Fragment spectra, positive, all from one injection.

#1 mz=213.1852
81.070:49[C6H9+] 83.086:54[C6H11+] 93.070:35[C7H9+] 95.086:61[C7H11+] 97.065:28 97.101:62[C7H13+] 107.086:37[C8H11+] 111.081:25 121.101:66 125.096:23[C8H13O+ loss of C5H12O] 135.117:39[C10H15+ loss of C3H10O2] 139.112:21[C9H15O+ loss of C4H10O] 177.164:100[C13H21+ loss of 2 H2O] 195.175:43[C13H23O+ loss of H2O]
Assignment: [M+H]+ of C13H24O2. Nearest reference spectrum delta-Tridecalactone, CCCCCCCCC1CCCC(=O)O1; the fit is partial, so an isomer is as likely. Compound class: Lactones. Elutes at 10.5 min.

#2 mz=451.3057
81.070:18[C6H9+] 83.049:18[C5H7O+] 95.086:23[C7H11+] 97.065:14[C6H9O+] 107.086:15[C8H11+] 109.101:21[C8H13+] 121.101:17[C9H13+] 125.060:19[C7H9O2+] 133.101:12[C10H13+] 135.117:12[C10H15+] 137.096:16[C9H13O+] 143.071:100[C7H11O3+] 433.295:20[C26H41O5+ loss of H2O] 451.300:33
Assignment: Ion formula C26H43O6+; adduct and structure open. (p = 0.97). Elutes at 10.4 min.

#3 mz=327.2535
81.070:47[C6H9+] 83.086:28[C6H11+] 89.060:37 93.070:40[C7H9+] 95.086:55[C7H11+] 97.101:27[C7H13+] 107.086:35[C8H11+] 109.101:37[C8H13+] 121.101:63[C9H13+] 133.086:23 133.101:27[C10H13+] 135.117:42[C10H15+] 291.233:100[C19H31O2+ loss of 2 H2O] 327.253:66[C19H35O4+ (precursor)]
Assignment: Ion formula C19H35O4+; adduct and structure open. (p = 1.00). Elutes at 10.5 min.

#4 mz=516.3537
87.044:50[C4H7O2+] 89.060:23 103.039:100[C4H7O3+] 104.107:27 121.065:36[C8H9O+] 131.071:34[C6H11O3+] 133.086:20 135.081:30[C9H11O+] 149.096:15[C10H13O+] 165.091:24[C10H13O2+] 179.107:23[C11H15O2+] 241.144:30[C13H21O4+] 291.232:16[C19H31O2+] 373.186:22[C18H29O8+]
Assignment: Ion formula C27H50NO8+; adduct and structure open. (p = 0.99). Elutes at 10.7 min.

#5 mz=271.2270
81.070:73[C6H9+] 83.086:40[C6H11+] 95.086:99[C7H11+] 97.101:48[C7H13+] 109.101:100[C8H13+] 111.117:30[C8H15+] 121.101:24[C9H13+] 123.117:38[C9H15+] 127.112:88 133.101:27[C10H13+] 147.117:22[C11H15+] 207.211:34[C15H27+ loss of CH2O2 + H2O] 217.195:51[C16H25+ loss of 3 H2O] 235.206:35[C16H27O+ loss of 2 H2O]
Assignment: Level 3: related to the [M+H]+ ion of Nephromopsic acid, CCCCCCCCCCCCCC1OC(=O)C(C)C1C(=O)O, with -C3H4O (-56.0262 Da). Likely C16H30O3, observed as [M+H]+. The formula is firmer than the structure. Elutes at 10.4 min.

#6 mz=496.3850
83.086:15[C6H11+] 85.101:17[C6H13+] 89.060:35[C4H9O2+] 97.101:23[C7H13+] 101.096:19[C6H13O+] 103.039:43[C4H7O3+] 113.133:43[C8H17+] 117.055:59[C5H9O3+] 117.091:100[C6H13O2+] 133.086:20[C6H13O3+] 171.175:22[C11H23O+] 227.201:18[C14H27O2+] 229.217:24[C14H29O2+] 297.154:15
Assignment: Ion C25H54NO8+, likely [M+NH4]+ of C25H50O8; structure open. (p = 0.94). Elutes at 10.9 min.

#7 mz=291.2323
79.055:26[C6H7+] 81.070:43[C6H9+] 85.101:30[C6H13+] 89.060:100 91.054:31[C7H7+] 93.070:29[C7H9+] 95.086:65[C7H11+] 105.070:24[C8H9+] 117.070:24[C9H9+] 119.086:22[C9H11+] 131.086:30[C10H11+] 151.097:29 159.117:46[C12H15+] 291.233:29[C19H31O2+ (precursor)]
Assignment: Ion formula C19H31O2+; adduct and structure open. (p = 1.00). Elutes at 10.4 min.

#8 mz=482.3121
81.070:53[C6H9+] 89.060:77 95.086:64[C7H11+] 103.039:100[C4H7O3+] 104.107:66[C5H14NO+] 107.086:50[C8H11+] 121.101:54[C9H13+] 133.086:48 135.117:46[C10H15+] 161.133:54[C12H17+] 297.155:56 420.311:53[C25H42NO4+ loss of CH2O3] 446.290:54[C26H40NO5+ loss of 2 H2O] 464.301:68[C26H42NO6+ loss of H2O]
Assignment: Ion formula probably C26H44NO7+. (p = 0.80). Elutes at 10.6 min.

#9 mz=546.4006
85.101:23[C6H13+] 87.044:12[C4H7O2+] 89.060:100 104.107:17 121.065:36[C8H9O+] 133.086:71 147.081:12[C10H11O+] 165.091:25[C10H13O2+] 177.113:18 209.118:11[C12H17O3+] 247.206:26[C17H27O+] 291.232:36[C19H31O2+] 403.233:19[C20H35O8+] 529.375:17[C29H53O8+ loss of NH3]
Assignment: Ion formula C29H56NO8+; adduct and structure open. Class: Benzene and substituted derivatives. (p = 1.00). Elutes at 10.7 min.

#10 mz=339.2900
81.070:35[C6H9+] 83.086:30[C6H11+] 95.086:66[C7H11+] 97.101:26[C7H13+] 107.086:25[C8H11+] 109.101:100[C8H13+] 121.101:34[C9H13+] 123.117:53[C9H15+] 135.117:24[C10H15+] 137.096:31[C9H13O+] 137.133:22[C10H17+] 149.133:32[C11H17+] 151.148:46[C11H19+] 321.279:94[C21H37O2+ loss of H2O]
Assignment: Level 3: related to FA 20:2, with +CH2O (+30.0106 Da). That gives C21H38O3 ([M+H]+). Treat the relationship as a lead only. Elutes at 10.8 min.

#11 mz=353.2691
81.070:60[C6H9+] 83.086:38[C6H11+] 93.070:43[C7H9+] 95.086:100[C7H11+] 97.101:39[C7H13+] 107.086:50[C8H11+] 109.102:81[C8H13+] 121.065:58 121.101:54[C9H13+] 123.117:39[C9H15+] 135.117:43[C10H15+] 317.249:52[C21H33O2+ loss of 2 H2O] 335.259:34[C21H35O3+ loss of H2O] 353.266:60[C21H37O4+ (precursor)]
Assignment: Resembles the [M+H]+ spectrum of FA 20:2 (m/z 309.2788); the precursor differs by +CO2. Likely C21H36O4, observed as [M+H]+. Most simply a carboxyl group added, position undetermined. Treat the relationship as a lead only. Elutes at 10.8 min.

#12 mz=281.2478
81.070:77[C6H9+] 83.086:86[C6H11+] 95.086:100[C7H11+] 97.101:94[C7H13+] 109.101:75[C8H13+] 111.117:48[C8H15+] 119.086:40[C9H11+] 121.101:42[C9H13+] 123.117:44[C9H15+] 133.101:51[C10H13+] 147.117:42[C11H15+] 161.133:40 245.227:83[C18H29+ loss of 2 H2O] 263.237:64[C18H31O+ loss of H2O]
Assignment: Ion formula C18H33O2+; adduct and structure open. Class: Fatty Acyls. (p = 1.00). Elutes at 10.4 min.

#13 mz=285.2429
81.070:58[C6H9+] 83.086:60[C6H11+] 95.086:100[C7H11+] 97.101:41[C7H13+] 109.101:72[C8H13+] 111.117:20[C8H15+] 121.101:16[C9H13+] 123.117:31[C9H15+] 135.117:24[C10H15+] 149.133:21[C11H17+] 221.227:15[C16H29+ loss of CH2O2 + H2O] 231.211:18[C17H27+ loss of 3 H2O] 249.222:23[C17H29O+ loss of 2 H2O] 285.244:50[C17H33O3+ (precursor)]
Assignment: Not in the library, but it fragments like 8-hydroxy-8-(3-octyloxiran-2-yl)octanoic acid (CCCCCCCCC1OC1C(O)CCCCCCC(=O)O) offset by -30.0106 = -CH2O. That gives C17H32O3 ([M+H]+). Treat the relationship as a lead only. Elutes at 10.5 min.

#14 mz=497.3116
83.049:36[C5H7O+] 93.070:19[C7H9+] 109.101:100[C8H13+] 123.117:20[C9H15+] 145.101:31[C11H13+] 151.112:22[C10H15O+] 159.117:21[C12H15+] 184.074:18[C9H12O4+•] 193.159:44[C13H21O+] 205.123:22[C13H17O2+] 229.123:21[C15H17O2+] 303.196:20[C19H27O3+] 393.228:41[C22H33O6+] 461.290:42[C27H41O6+ loss of 2 H2O]
Assignment: Ion formula C27H45O8+; adduct and structure open. (p = 0.98). Elutes at 10.3 min.

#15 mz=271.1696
81.070:12[C6H9+] 83.086:7[C6H11+] 95.086:16[C7H11+] 97.101:8[C7H13+] 109.101:12[C8H13+] 121.065:4[C8H9O+] 121.101:6[C9H13+] 123.117:6[C9H15+] 149.060:54[C9H9O2+] 149.096:4[C10H13O+] 215.107:4[C14H15O2+ loss of C4H8] 229.159:6[C16H21O+ loss of C2H2O] 257.212:12 271.170:100[C18H23O2+ (precursor)]
Assignment: Ion formula C18H23O2+; adduct and structure open. (p = 0.99). Elutes at 10.8 min.

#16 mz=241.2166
81.070:22[C6H9+] 83.086:12[C6H11+] 93.070:9[C7H9+] 95.086:29[C7H11+] 97.101:9[C7H13+] 107.086:10[C8H11+] 109.101:29[C8H13+] 121.101:10[C9H13+] 123.117:14[C9H15+] 135.117:14 149.133:11 163.148:5[C12H19+ loss of C3H10O2] 205.195:7[C15H25+ loss of 2 H2O] 241.217:100[C15H29O2+ (precursor)]
Assignment: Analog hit: FA 20:2 | [M+H]+ | delta -68.0626 | -C5H8. Likely C15H28O2, observed as [M+H]+. The formula is firmer than the structure. Elutes at 10.3 min.

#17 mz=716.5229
81.070:23[C6H9+] 83.086:16[C6H11+] 93.070:9[C7H9+] 95.086:24[C7H11+] 97.101:12[C7H13+] 109.101:14[C8H13+] 121.101:13[C9H13+] 123.117:6[C9H15+] 135.117:11[C10H15+] 184.074:12[C5H15NO4P+] 471.158:7 547.472:13[C35H63O4+] 575.504:100[C37H67O4+] 619.441:6
Assignment: Ion formula C39H75NO8P+; adduct and structure open. Class: Glycerophospholipids. (p = 1.00). Elutes at 10.8 min.

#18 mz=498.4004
83.049:18[C5H7O+] 102.055:44 104.107:16 109.101:40[C8H13+] 110.105:17 115.112:62[C7H15O+] 117.091:40[C6H13O2+] 145.101:13[C11H13+] 173.154:100[C10H21O2+] 184.074:16[C9H12O4+•] 193.159:15[C13H21O+] 236.150:35[C10H22NO5+] 394.231:22 462.294:27
Assignment: Ion formula C25H56NO8+; adduct and structure open. Class: Organooxygen compounds. (p = 0.96). Elutes at 10.3 min.

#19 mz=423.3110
81.070:85[C6H9+] 83.086:37[C6H11+] 93.070:39[C7H9+] 95.086:100[C7H11+] 97.101:35[C7H13+] 107.086:75[C8H11+] 109.101:83[C8H13+] 121.101:71[C9H13+] 123.117:40[C9H15+] 135.117:48[C10H15+] 151.148:48[C11H19+] 177.164:59[C13H21+] 195.175:79[C13H23O+] 423.308:54[C25H43O5+ (precursor)]
Assignment: Ion C25H43O5+, likely [M+H]+ of C25H42O5; structure open. (p = 0.86). Elutes at 10.7 min.

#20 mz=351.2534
81.070:8[C6H9+] 93.070:10[C7H9+] 95.086:10[C7H11+] 107.086:11[C8H11+] 109.101:11[C8H13+] 121.101:15[C9H13+] 135.081:7[C9H11O+] 149.096:16[C10H13O+] 163.112:7[C11H15O+] 165.091:7[C10H13O2+] 177.128:9[C12H17O+] 181.123:12[C11H17O2+] 319.227:100[C20H31O3+ loss of CH4O] 351.252:16[C21H35O4+ (precursor)]
Assignment: Ion C21H35O4+, likely [M+H]+ of C21H34O4; structure open. (p = 0.74). Elutes at 10.6 min.

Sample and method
Source given for the study: environmental samples
Instrument: Q Exactive
Preparation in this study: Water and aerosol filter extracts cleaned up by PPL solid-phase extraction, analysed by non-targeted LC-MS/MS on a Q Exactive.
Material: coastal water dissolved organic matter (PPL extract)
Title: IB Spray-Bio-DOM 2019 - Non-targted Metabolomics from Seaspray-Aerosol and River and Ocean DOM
